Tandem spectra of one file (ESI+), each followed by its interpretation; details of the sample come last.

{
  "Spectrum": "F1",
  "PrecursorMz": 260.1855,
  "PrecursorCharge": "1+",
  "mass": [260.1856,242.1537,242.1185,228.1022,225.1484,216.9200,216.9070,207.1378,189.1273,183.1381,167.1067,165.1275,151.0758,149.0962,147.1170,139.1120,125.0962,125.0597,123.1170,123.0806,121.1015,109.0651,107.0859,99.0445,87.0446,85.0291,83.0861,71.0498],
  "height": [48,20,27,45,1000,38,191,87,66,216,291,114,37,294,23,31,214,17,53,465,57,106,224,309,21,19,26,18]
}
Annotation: Fragments: 225.1484 C13H21O3+, 123.0806 C8H11O+, 99.0445 C5H7O2+. Ion C13H26NO4+, likely [M+NH4]+ of C13H22O4; structure open. (p = 0.97). RT = 3.5 min

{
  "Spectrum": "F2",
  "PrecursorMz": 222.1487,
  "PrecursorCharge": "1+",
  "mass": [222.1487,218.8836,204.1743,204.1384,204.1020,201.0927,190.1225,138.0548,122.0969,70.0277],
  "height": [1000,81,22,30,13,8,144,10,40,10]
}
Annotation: Fragments: 204.1384 C13H18NO+, 190.1225 C12H16NO+, 138.0548 C7H8NO2+, 122.0969 C8H12N+. The ion is C13H20NO2+. (p = 0.99). RT = 3.4 min

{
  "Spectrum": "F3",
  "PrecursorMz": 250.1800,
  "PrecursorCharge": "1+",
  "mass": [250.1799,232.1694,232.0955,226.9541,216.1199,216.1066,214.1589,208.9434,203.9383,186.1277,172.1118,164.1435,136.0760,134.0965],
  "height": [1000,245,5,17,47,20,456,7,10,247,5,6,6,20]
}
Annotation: Main product ions: 214.1589 C15H20N+, 186.1277 C13H16N+. Ion C15H24NO2+, likely [M+H]+ of C15H23NO2; structure open. (p = 0.95). RT = 3.3 min

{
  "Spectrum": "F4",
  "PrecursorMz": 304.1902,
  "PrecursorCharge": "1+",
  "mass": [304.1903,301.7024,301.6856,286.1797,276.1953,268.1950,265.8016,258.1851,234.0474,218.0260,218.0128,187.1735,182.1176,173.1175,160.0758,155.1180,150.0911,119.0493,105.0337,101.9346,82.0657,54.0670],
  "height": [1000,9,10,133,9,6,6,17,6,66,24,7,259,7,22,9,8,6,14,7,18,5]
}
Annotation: Fragments: 286.1797 C18H24NO2+, 182.1176 C10H16NO2+, 160.0758 C10H10NO+. The ion is C18H26NO3+. (p = 1.00). RT = 3.7 min

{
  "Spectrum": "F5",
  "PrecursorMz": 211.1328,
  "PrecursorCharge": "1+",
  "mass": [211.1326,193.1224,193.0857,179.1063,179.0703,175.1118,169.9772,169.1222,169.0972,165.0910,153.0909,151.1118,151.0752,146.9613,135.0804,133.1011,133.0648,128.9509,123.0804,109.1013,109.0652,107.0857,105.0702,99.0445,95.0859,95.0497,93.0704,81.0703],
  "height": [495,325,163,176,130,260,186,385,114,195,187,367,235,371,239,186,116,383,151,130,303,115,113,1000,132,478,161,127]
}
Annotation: Peaks explained: 193.1224 C12H17O2+, 169.1222 C10H17O2+, 151.1118 C10H15O+, 109.0652 C7H9O+, 99.0445 C5H7O2+, 95.0497 C6H7O+. The ion is C12H19O3+. (p = 1.00). RT = 3.4 min

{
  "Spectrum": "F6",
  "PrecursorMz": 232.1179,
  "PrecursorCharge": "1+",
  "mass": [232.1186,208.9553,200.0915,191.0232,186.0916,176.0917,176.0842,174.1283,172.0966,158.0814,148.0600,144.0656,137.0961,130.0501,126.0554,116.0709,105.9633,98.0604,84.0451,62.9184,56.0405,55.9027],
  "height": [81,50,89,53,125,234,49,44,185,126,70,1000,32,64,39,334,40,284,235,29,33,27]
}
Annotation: Fragment formulas: 144.0656 C6H10NO3+, 116.0709 C5H10NO2+, 98.0604 C5H8NO+. Ion C10H18NO5+, likely [M+H]+ of C10H17NO5; structure open. (p = 0.95). RT = 3.6 min

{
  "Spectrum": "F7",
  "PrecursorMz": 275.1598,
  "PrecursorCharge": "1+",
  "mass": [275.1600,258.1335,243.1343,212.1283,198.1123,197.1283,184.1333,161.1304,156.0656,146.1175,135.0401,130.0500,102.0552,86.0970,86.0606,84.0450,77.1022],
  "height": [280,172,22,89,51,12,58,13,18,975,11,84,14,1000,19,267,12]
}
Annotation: Fragment formulas: 258.1335 C12H20NO5+, 212.1283 C11H18NO3+, 146.1175 C7H16NO2+, 130.0500 C5H8NO3+, 86.0970 C5H12N+, 84.0450 C4H6NO+. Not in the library, but it fragments like gamma-Glutamylleucine (CC(C)CC(NC(=O)CCC(N)C(=O)O)C(=O)O) offset by +14.0157 = +CH2. Likely C12H22N2O5, observed as [M+H]+. Most simply one more CH2 (methylated form or homolog), position undetermined. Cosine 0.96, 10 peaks. RT = 3.4 min

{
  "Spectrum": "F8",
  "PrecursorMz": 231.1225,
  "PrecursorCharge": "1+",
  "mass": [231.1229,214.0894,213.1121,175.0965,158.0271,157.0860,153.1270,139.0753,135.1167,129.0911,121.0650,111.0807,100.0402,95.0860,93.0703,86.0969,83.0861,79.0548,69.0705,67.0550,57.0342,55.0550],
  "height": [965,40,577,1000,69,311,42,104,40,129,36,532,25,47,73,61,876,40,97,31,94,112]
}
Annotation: Fragment formulas: 213.1121 C11H17O4+, 175.0965 C8H15O4+, 83.0861 C6H11+. The ion is C11H19O5+. (p = 0.99). RT = 3.5 min.
Possible structures for C11H18O5 [M+H]+ (probability): 0.24 8-(oxiran-2-ylmethoxy)-8-oxooctanoic acid, O=C(O)CCCCCCC(=O)OCC1CO1; 0.03 O=C1CCCCCCC(=O)OC(CO)CO1 (in silico); 0.73 none of these

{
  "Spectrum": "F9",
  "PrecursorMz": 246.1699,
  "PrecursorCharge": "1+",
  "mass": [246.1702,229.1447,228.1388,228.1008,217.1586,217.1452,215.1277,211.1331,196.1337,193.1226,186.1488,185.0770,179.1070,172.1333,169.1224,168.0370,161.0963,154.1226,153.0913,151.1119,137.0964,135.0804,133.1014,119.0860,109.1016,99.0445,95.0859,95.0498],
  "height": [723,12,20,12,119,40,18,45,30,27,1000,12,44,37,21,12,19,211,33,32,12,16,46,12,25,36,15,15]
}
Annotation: Peaks explained: 211.1331 C12H19O3+, 186.1488 C10H20NO2+, 154.1226 C9H16NO+, 133.1014 C10H13+. The ion is C12H24NO4+. Likely class: Carboxylic acids and derivatives. (p = 1.00). RT = 3.3 min

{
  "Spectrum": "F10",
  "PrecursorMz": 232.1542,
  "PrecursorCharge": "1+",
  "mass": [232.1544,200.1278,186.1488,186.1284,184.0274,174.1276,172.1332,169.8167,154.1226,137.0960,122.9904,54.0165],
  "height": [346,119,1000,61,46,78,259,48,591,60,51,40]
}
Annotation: Fragments: 186.1488 C10H20NO2+, 154.1226 C9H16NO+. The ion is C11H22NO4+. Likely class: Carboxylic acids and derivatives. (p = 1.00). RT = 3.3 min

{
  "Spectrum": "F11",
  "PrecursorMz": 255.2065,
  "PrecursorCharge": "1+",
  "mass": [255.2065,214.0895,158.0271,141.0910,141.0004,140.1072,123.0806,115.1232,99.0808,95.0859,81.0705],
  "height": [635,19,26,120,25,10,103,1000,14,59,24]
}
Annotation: The ion is C14H27N2O2+. (p = 0.99). RT = 3.6 min

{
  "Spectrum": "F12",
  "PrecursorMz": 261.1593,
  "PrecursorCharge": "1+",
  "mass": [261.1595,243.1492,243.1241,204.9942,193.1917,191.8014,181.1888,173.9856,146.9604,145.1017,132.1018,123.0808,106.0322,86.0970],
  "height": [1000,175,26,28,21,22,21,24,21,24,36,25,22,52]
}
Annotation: Peaks explained: 243.1492 C15H19N2O+, 145.1017 C11H13+, 132.1018 C6H14NO2+, 123.0808 C8H11O+, 86.0970 C5H12N+. The ion is C15H21N2O2+. (p = 0.96). RT = 3.4 min

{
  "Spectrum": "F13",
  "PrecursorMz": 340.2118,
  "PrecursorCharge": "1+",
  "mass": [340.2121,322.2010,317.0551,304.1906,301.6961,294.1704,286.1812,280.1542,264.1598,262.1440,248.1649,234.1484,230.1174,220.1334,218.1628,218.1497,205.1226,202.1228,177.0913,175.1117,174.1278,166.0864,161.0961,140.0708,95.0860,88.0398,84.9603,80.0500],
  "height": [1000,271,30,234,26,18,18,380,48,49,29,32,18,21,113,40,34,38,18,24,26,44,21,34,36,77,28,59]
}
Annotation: Fragment formulas: 322.2010 C18H28NO4+, 304.1906 C18H26NO3+, 280.1542 C15H22NO4+, 262.1440 C15H20NO3+, 88.0398 C3H6NO2+, 80.0500 C5H6N+. The ion is C18H30NO5+. (p = 0.99). RT = 3.3 min

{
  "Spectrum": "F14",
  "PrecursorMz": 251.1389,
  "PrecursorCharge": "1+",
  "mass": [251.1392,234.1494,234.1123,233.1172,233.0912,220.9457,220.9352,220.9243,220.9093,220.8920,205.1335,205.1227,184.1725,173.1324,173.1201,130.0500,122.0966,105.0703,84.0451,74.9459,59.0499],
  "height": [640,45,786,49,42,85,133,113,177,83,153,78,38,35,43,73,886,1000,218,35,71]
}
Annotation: Ion C13H19N2O3+, likely [M+H]+ of C13H18N2O3; structure open. Likely class: Carboxylic acids and derivatives. (p = 0.97). RT = 3.2 min.
Possible structures for C13H18N2O3 [M+H]+ (probability): 0.23 2-amino-5-oxo-5-(2-phenylethylamino)pentanoic acid, NC(CCC(=O)NCCc1ccccc1)C(=O)O (in silico); 0.77 none of these

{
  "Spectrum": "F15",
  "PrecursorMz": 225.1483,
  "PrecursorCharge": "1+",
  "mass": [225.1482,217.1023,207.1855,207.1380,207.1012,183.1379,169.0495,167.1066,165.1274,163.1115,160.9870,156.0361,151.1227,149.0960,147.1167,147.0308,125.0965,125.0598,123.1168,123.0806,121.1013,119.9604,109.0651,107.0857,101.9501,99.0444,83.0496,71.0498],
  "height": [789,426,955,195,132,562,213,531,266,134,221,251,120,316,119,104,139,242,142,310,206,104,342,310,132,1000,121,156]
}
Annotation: Main product ions: 183.1379 C11H19O2+, 167.1066 C10H15O2+, 149.0960 C10H13O+, 109.0651 C7H9O+, 107.0857 C8H11+, 99.0444 C5H7O2+. Ion C13H21O3+, likely [M+H]+ of C13H20O3; structure open. (p = 0.96). RT = 3.5 min

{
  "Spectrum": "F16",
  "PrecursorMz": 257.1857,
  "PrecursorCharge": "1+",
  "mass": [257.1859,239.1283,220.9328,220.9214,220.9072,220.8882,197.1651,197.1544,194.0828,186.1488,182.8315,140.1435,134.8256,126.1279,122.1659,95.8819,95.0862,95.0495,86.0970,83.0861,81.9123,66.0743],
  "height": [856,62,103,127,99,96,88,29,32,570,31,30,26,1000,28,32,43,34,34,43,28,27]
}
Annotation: Fragments: 186.1488 C10H20NO2+, 126.1279 C8H16N+. The ion is C13H25N2O3+. Likely class: Carboxylic acids and derivatives. (p = 0.98). RT = 3.7 min

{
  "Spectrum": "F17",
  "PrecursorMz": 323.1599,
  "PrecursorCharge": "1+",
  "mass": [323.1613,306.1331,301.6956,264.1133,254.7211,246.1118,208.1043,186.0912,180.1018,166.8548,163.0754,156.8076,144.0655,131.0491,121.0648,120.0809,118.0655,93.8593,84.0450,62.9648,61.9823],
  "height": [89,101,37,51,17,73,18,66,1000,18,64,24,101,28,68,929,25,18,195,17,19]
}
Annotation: Main product ions: 306.1331 C16H20NO5+, 180.1018 C10H14NO2+, 144.0655 C6H10NO3+, 121.0648 C8H9O+, 120.0809 C8H10N+, 84.0450 C4H6NO+. Ion C16H23N2O5+, likely [M+H]+ of C16H22N2O5; structure open. Likely class: Carboxylic acids and derivatives. (p = 0.99). RT = 3.2 min.
Possible structures for C16H22N2O5 [M+H]+ (probability): 0.19 COC(=O)C(N)CCC(=O)NC(Cc1ccccc1)C(=O)OC (in silico); 0.81 none of these

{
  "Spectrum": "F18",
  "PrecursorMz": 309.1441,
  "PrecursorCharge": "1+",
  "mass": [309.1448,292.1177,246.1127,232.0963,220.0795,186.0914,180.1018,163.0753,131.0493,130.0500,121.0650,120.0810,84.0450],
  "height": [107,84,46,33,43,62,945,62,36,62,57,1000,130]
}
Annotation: Fragments: 180.1018 C10H14NO2+, 120.0810 C8H10N+. Ion C15H21N2O5+, likely [M+H]+ of C15H20N2O5; structure open. Likely class: Carboxylic acids and derivatives. (p = 1.00). RT = 3.7 min.
Possible structures for C15H20N2O5 [M+H]+ (probability): 0.23 COC(=O)C(Cc1ccccc1)NC(=O)CCC(N)C(=O)O (in silico); 0.77 none of these

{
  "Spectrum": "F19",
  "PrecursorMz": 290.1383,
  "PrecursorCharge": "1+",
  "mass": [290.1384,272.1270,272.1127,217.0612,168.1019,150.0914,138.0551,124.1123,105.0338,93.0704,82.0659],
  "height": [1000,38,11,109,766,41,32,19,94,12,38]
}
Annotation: [M+H]+ of Benzoylecgonine (C16H19NO4); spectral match. CN1C2CCC1C(C(=O)O)C(OC(=O)c1ccccc1)C2. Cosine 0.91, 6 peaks. RT = 3.5 min

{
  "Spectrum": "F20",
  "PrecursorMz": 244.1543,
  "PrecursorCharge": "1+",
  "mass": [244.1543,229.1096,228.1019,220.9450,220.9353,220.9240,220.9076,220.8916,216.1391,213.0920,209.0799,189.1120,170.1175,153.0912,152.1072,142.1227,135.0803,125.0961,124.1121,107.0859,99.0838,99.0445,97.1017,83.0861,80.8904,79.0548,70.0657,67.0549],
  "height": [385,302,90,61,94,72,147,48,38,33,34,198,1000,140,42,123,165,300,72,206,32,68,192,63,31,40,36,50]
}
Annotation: Assigned ions: 189.1120 C9H17O4+, 170.1175 C9H16NO2+, 125.0961 C8H13O+, 107.0859 C8H11+. The ion is C12H22NO4+. (p = 1.00). RT = 3.6 min

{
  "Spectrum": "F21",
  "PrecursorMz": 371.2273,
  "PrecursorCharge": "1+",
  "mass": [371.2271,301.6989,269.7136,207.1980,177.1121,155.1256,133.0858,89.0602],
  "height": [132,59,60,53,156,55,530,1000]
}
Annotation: [M+H]+ of C16H34O9: Octaethylene glycol, OCCOCCOCCOCCOCCOCCOCCOCCO. Likely class: Organooxygen compounds. (p = 0.91). RT = 3.2 min.
Possible structures for C16H34O9 [M+H]+ (probability): 0.91 Octaethylene glycol, OCCOCCOCCOCCOCCOCCOCCOCCO; 0.09 none of these

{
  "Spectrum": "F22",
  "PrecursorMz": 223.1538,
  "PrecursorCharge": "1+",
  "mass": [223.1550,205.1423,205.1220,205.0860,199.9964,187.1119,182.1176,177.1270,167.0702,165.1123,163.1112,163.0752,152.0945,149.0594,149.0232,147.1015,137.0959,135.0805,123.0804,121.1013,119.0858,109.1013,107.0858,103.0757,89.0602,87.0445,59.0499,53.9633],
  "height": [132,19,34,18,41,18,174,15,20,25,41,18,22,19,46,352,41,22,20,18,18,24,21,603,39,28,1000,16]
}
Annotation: Assigned ions: 147.1015 C7H15O3+, 103.0757 C5H11O2+, 59.0499 C3H7O+. Ion C10H23O5+, likely [M+H]+ of C10H22O5; structure open. Likely class: Organooxygen compounds. (p = 0.96). RT = 3.2 min.
Possible structures for C10H22O5 [M+H]+ (probability): 0.19 Tetraglyme, COCCOCCOCCOCCOC; 0.08 1-[2-[2-(2-methoxyethoxy)ethoxy]ethoxy]propan-2-ol, COCCOCCOCCOCC(C)O; 0.73 none of these

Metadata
Organism listed for the study: Synechococcus and Environmental
MS platform: Q-Exactive HF
Preparation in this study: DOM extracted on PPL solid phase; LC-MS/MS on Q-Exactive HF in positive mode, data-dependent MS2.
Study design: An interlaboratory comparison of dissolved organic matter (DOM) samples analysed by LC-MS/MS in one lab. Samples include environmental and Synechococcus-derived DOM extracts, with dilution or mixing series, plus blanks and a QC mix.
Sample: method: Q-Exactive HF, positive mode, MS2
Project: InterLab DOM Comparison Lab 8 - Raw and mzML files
Tags: InterLab DOM Samples
Repository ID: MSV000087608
